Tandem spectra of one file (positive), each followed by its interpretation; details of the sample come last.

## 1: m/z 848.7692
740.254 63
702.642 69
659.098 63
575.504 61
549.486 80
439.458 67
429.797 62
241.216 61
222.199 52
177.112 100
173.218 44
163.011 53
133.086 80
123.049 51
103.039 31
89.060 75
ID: Ion formula C53H102NO6+; adduct and structure open. Class: Glycerolipids. Confidence 0.96. tR 0.2 min. Energy setting: 35.
Assigned peaks: 103.039: C4H7O3+; 241.216: C15H29O2+; 549.486: C35H65O4+; 575.504: C37H67O4+

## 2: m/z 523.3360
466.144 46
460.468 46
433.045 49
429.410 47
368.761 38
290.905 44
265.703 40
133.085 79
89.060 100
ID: No confident match or formula. tR 0.8 min. Energy setting: 35.

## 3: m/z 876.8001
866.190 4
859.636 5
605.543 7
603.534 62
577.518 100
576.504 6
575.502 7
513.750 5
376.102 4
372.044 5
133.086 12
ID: Likely formula C55H102O6 ([M+NH4]+, ion C55H106NO6+). Class: Glycerolipids. Confidence 0.97. tR 0.8 min. Energy setting: 35.
Assigned peaks: 575.502: C37H67O4+; 577.518: C37H69O4+; 603.534: C39H71O4+

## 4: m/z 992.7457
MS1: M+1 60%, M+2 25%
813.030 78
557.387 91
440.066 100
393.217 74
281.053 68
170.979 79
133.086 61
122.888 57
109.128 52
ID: No confident match or formula. tR 1.2 min. Energy setting: 35.

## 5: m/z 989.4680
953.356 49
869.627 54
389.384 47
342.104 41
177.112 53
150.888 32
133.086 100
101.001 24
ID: Unassigned. tR 1.3 min. Energy setting: 35.

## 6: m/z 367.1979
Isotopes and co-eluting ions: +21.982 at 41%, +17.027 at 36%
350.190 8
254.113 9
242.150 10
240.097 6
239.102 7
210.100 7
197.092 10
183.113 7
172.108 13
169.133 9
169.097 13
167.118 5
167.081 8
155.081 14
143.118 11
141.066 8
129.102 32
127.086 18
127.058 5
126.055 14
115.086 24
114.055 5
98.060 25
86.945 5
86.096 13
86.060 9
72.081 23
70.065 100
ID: Likely formula C17H26N4O5 ([M+H]+, ion C17H27N4O5+). Class: Carboxylic acids and derivatives. Confidence 0.95. tR 1.7 min. Energy setting: 35.
Assigned peaks: 70.065: C4H8N+; 72.081: C4H10N+; 86.060: C4H8NO+; 86.096: C5H12N+; 98.060: C5H8NO+; 114.055: C5H8NO2+; 115.086: C5H11N2O+; 126.055: C6H8NO2+; 127.086: C6H11N2O+; 129.102: C6H13N2O+; 141.066: C6H9N2O2+; 143.118: C7H15N2O+; 155.081: C7H11N2O2+; 167.081: C8H11N2O2+; 167.118: C9H15N2O+; 169.097: C8H13N2O2+; 169.133: C9H17N2O+; 172.108: C7H14N3O2+; 183.113: C9H15N2O2+; 197.092: C9H13N2O3+; 239.102: C11H15N2O4+; 240.097: C10H14N3O4+; 242.150: C11H20N3O3+; 254.113: C11H16N3O4+

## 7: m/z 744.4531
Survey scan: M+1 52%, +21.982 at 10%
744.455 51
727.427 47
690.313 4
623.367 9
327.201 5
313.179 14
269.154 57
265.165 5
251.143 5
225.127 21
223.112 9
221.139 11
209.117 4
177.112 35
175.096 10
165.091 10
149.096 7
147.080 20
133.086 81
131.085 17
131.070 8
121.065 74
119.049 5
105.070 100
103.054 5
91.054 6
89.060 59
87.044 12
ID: Likely formula C38H62O13 ([M+NH4]+, ion C38H66NO13+). Confidence 0.89. tR 1.9 min. Energy setting: 35.
Assigned peaks: 87.044: C4H7O2+; 89.060: C4H9O2+; 91.054: C7H7+; 103.054: C8H7+; 105.070: C8H9+; 119.049: C8H7O+; 121.065: C8H9O+; 131.070: C6H11O3+; 131.085: C10H11+; 147.080: C10H11O+; 149.096: C10H13O+; 165.091: C10H13O2+; 175.096: C8H15O4+; 177.112: C8H17O4+; 209.117: C12H17O3+; 221.139: C10H21O5+; 223.112: C16H15O+; 225.127: C16H17O+; 251.143: C18H19O+; 265.165: C12H25O6+; 269.154: C18H21O2+; 313.179: C20H25O3+; 327.201: C14H31O8+; 727.427: C38H63O13+ loss of NH3; 744.455: C38H66NO13+ (precursor)

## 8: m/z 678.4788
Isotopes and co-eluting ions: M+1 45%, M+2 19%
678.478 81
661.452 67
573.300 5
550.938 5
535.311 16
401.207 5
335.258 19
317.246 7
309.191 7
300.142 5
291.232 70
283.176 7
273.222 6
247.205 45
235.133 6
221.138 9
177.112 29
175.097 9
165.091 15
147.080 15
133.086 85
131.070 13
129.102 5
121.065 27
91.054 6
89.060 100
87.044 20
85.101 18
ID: Level 3: related to the [M+NH4]+ ion of Nonoxynol-9, CCCCCCCCCc1ccc(OCCOCCOCCOCCOCCOCCOCCOCCOCCO)cc1, with +C2H4O (+44.0262 Da). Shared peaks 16, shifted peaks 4. Likely C35H64O11, observed as [M+NH4]+. The formula is firmer than the structure. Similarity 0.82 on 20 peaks. tR 2.2 min. Energy setting: 35.
Assigned peaks: 85.101: C6H13+; 87.044: C4H7O2+; 89.060: C4H9O2+; 91.054: C7H7+; 121.065: C8H9O+; 131.070: C6H11O3+; 147.080: C10H11O+; 165.091: C10H13O2+; 175.097: C8H15O4+; 177.112: C8H17O4+; 221.138: C10H21O5+; 235.133: C14H19O3+; 247.205: C17H27O+; 273.222: C19H29O+; 291.232: C19H31O2+; 317.246: C21H33O2+; 335.258: C21H35O3+; 535.311: C26H47O11+; 661.452: C35H65O11+ loss of NH3; 678.478: C35H68NO11+ (precursor)

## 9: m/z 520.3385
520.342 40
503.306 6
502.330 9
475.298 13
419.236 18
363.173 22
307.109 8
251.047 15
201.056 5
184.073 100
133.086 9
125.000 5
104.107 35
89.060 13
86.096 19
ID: C26H50NO7P, [M+H]+: LPC 18:2 or an isomer (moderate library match). Double-bond position and branching are not determined. Belongs to lysophosphatidylcholine. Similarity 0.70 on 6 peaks. tR 2.2 min. Energy setting: 35.
Assigned peaks: 86.096: C5H12N+; 104.107: C5H14NO+; 125.000: C2H6O4P+; 184.073: C5H15NO4P+; 502.330: C26H49NO6P+ loss of H2O; 520.342: C26H51NO7P+ (precursor)

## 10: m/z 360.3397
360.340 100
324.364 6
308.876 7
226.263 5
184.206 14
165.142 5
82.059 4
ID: No annotation. tR 2.3 min. Energy setting: 35.

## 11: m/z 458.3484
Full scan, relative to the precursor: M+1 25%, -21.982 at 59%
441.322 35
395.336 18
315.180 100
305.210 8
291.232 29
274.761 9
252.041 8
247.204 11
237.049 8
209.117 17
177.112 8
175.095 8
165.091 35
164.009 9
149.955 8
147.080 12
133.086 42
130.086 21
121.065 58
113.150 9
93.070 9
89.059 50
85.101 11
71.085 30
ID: Ion formula C25H48NO6+; adduct and structure open. Class: Benzene and substituted derivatives. Confidence 1.00. tR 2.3 min. Energy setting: 35.
Assigned peaks: 71.085: C5H11+; 85.101: C6H13+; 93.070: C7H9+; 121.065: C8H9O+; 147.080: C10H11O+; 165.091: C10H13O2+; 209.117: C12H17O3+; 247.204: C17H27O+; 315.180: C16H27O6+; 441.322: C25H45O6+ loss of NH3

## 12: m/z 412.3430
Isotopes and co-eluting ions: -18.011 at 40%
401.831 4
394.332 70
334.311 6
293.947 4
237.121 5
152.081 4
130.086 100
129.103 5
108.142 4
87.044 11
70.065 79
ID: Tentative composition C24H46NO4+. Confidence 0.71. tR 2.3 min. Energy setting: 35.
Assigned peaks: 70.065: C4H8N+; 87.044: C4H7O2+; 130.086: C6H12NO2+; 334.311: C22H40NO+ loss of C2H6O3; 394.332: C24H44NO3+ loss of H2O

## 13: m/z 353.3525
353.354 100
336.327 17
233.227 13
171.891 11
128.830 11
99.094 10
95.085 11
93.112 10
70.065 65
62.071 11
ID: Ion formula C22H45N2O+; adduct and structure open. Confidence 0.99. tR 2.6 min. Energy setting: 35.
Assigned peaks: 70.065: C4H8N+; 95.085: C7H11+; 336.327: C22H42NO+ loss of NH3; 353.354: C22H45N2O+ (precursor)

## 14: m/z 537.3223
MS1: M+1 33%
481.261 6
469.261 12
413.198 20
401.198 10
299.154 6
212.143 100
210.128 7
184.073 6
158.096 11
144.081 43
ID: Likely formula C34H40N4O2 ([M+H]+, ion C34H41N4O2+). Class: Indoles and derivatives. Confidence 0.96. tR 2.7 min. Energy setting: 35.
Assigned peaks: 144.081: C10H10N+; 158.096: C11H12N+; 210.128: C15H16N+; 212.143: C15H18N+; 299.154: C21H19N2+; 401.198: C24H25N4O2+; 413.198: C25H25N4O2+; 469.261: C29H33N4O2+ loss of C5H8; 481.261: C30H33N4O2+ loss of C4H8
Chance of each structure for C34H40N4O2 [M+H]+: Streptoazine C, CC(C)=CCC12CC3C(=O)N4C(CC5(CC=C(C)C)c6ccccc6N(C)C45)C(=O)N3C1N(C)c1ccccc12, p=0.14; C=CC(C)(C)C12CC3C(=O)N4C(CC5(C(C)(C)C=C)c6ccccc6N(C)C45)C(=O)N3C1N(C)c1ccccc12 (in silico), p=0.12; none of these, p=0.74

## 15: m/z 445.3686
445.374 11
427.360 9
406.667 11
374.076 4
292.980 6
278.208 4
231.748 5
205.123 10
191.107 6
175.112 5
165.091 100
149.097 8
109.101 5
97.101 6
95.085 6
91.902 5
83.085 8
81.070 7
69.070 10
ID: Ion formula C29H49O3+; adduct and structure open. Class: Prenol lipids. Confidence 1.00. tR 2.7 min. Energy setting: 35.
Assigned peaks: 69.070: C5H9+; 81.070: C6H9+; 83.085: C6H11+; 95.085: C7H11+; 97.101: C7H13+; 109.101: C8H13+; 149.097: C10H13O+; 165.091: C10H13O2+; 175.112: C12H15O+; 191.107: C12H15O2+; 205.123: C13H17O2+

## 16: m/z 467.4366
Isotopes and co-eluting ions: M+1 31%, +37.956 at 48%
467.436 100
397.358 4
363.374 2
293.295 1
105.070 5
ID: Likely formula C32H55N2 ([M]+, ion C32H55N2+). Class: Azoles. Confidence 0.95. tR 2.8 min. Energy setting: 35.
Assigned peaks: 105.070: C8H9+; 293.295: C19H37N2+; 363.374: C24H47N2+; 397.358: C27H45N2+ loss of C5H10; 467.436: C32H55N2+ (precursor)
Chance of each structure for C32H55N2 [M]+: CCCCCCCCCCCCCCCCc1n(CCCCC)cc[n+]1CCc1ccccc1 (in silico), p=0.21; none of these, p=0.79

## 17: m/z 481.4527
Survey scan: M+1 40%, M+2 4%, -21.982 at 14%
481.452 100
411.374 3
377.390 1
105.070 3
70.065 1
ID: Ion formula C33H57N2+; adduct and structure open. Confidence 0.98. tR 2.8 min. Energy setting: 35.
Assigned peaks: 70.065: C4H8N+; 105.070: C8H9+; 377.390: C25H49N2+; 411.374: C28H47N2+ loss of C5H10; 481.452: C33H57N2+ (precursor)

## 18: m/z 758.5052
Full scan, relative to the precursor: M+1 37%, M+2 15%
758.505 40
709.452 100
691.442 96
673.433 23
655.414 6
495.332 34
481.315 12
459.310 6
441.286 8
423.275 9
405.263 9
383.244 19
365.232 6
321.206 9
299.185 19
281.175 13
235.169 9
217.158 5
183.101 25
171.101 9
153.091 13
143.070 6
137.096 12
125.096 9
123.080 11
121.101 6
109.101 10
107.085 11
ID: Likely formula C40H68O12 ([M+NH4]+, ion C40H72NO12+). Confidence 0.98. tR 2.8 min. Energy setting: 35.
Assigned peaks: 107.085: C8H11+; 109.101: C8H13+; 121.101: C9H13+; 123.080: C8H11O+; 125.096: C8H13O+; 137.096: C9H13O+; 143.070: C7H11O3+; 153.091: C9H13O2+; 171.101: C9H15O3+; 183.101: C10H15O3+; 217.158: C15H21O+; 235.169: C15H23O2+; 281.175: C16H25O4+; 299.185: C16H27O5+; 321.206: C19H29O4+; 365.232: C21H33O5+; 383.244: C21H35O6+; 405.263: C24H37O5+; 423.275: C24H39O6+; 481.315: C27H45O7+; 495.332: C28H47O7+; 673.433: C39H61O9+ loss of CH11NO3; 691.442: C39H63O10+ loss of CH9NO2; 709.452: C39H65O11+ loss of CH7NO; 758.505: C40H72NO12+ (precursor)
Chance of each structure for C40H68O12 [M+NH4]+: COC1CC(CC2CCC(C)C(C(C)C(=O)O)O2)OC2(OC(C)(C3CCC(C)(C4OC(C(O)C(C)CC(C)C(O)C(=O)O)CC4C)O3)CC2C)C1C, p=0.20; CCC1(C2OC(C3OC(COC(C)=O)(OC)C(C)CC3C)CC2C)CCC(C2(C)CCC3(CC(O)C(C)C(C(C)C(OC)C(C)C(=O)OC)O3)O2)O1, p=0.04; none of these, p=0.76

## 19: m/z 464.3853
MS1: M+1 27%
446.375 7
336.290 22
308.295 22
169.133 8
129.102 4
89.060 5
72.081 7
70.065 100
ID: Tentative composition C27H50N3O3+. Confidence 0.56. tR 2.9 min. Energy setting: 35.
Assigned peaks: 70.065: C4H8N+; 72.081: C4H10N+; 129.102: C6H13N2O+; 169.133: C9H17N2O+; 308.295: C20H38NO+; 336.290: C21H38NO2+; 446.375: C27H48N3O2+ loss of H2O

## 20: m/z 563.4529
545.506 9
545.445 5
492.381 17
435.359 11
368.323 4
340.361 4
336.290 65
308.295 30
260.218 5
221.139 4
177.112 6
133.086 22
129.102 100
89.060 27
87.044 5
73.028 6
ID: Ion formula C32H59N4O4+; adduct and structure open. Confidence 0.91. tR 3.0 min. Energy setting: 35.
Assigned peaks: 73.028: C3H5O2+; 87.044: C4H7O2+; 129.102: C6H13N2O+; 308.295: C20H38NO+; 336.290: C21H38NO2+; 435.359: C26H47N2O3+; 492.381: C28H50N3O4+ loss of C4H9N

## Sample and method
Source: Homo sapiens
Acquired on: Obitrap ID-X Tribrid
Study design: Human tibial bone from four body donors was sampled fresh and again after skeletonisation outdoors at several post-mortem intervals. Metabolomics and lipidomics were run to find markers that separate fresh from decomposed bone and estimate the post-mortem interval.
Material: tibial bone
Method: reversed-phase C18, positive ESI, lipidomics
Time: 834 days post-mortem
Decomposition stage: Skeletonised
Clinical group: deceased body donor
Dataset: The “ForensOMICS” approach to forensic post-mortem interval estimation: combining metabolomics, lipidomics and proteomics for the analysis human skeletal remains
